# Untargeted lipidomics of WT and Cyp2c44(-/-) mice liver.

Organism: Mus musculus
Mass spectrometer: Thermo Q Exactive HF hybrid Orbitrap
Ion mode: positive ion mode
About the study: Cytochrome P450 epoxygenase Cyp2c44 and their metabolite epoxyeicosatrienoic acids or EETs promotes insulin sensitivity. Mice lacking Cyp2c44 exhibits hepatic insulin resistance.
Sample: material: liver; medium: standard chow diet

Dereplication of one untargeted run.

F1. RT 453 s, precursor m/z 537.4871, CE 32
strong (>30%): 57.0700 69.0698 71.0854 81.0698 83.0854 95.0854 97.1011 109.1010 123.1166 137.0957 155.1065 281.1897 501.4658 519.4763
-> Ion formula probably C34H65O4+. (p = 0.70).
Assigned peaks: 57.0700 = C4H9+; 69.0698 = C5H9+; 71.0854 = C5H11+; 81.0698 = C6H9+; 83.0854 = C6H11+; 95.0854 = C7H11+; 97.1011 = C7H13+; 109.1010 = C8H13+; 137.0957 = C9H13O+; 155.1065 = C9H15O2+; 501.4658 = C34H61O2+ loss of 2 H2O; 519.4763 = C34H63O3+ loss of H2O

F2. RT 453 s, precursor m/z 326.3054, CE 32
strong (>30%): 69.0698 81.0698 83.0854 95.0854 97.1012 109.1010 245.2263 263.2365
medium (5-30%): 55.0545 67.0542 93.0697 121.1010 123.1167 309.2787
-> Composition C20H40NO2+; not identified further. (p = 1.00).
Assigned peaks: 55.0545 = C4H7+; 67.0542 = C5H7+; 69.0698 = C5H9+; 81.0698 = C6H9+; 83.0854 = C6H11+; 93.0697 = C7H9+; 95.0854 = C7H11+; 97.1012 = C7H13+; 109.1010 = C8H13+; 245.2263 = C18H29+ loss of C2H11NO2; 263.2365 = C18H31O+ loss of C2H9NO; 309.2787 = C20H37O2+ loss of NH3

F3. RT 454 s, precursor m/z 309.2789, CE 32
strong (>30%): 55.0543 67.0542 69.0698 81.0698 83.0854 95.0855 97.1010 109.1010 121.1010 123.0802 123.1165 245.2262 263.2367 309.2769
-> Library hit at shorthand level: FA 18:2 ethyl ester | C20H36O2 | [M+H]+. Possibly an in-source product of F2.
Assigned peaks: 81.0698 = C6H9+; 83.0854 = C6H11+; 95.0855 = C7H11+; 97.1010 = C7H13+; 109.1010 = C8H13+; 245.2262 = C18H29+ loss of C2H8O2; 263.2367 = C18H31O+ loss of C2H6O; 309.2769 = C20H37O2+ (precursor)
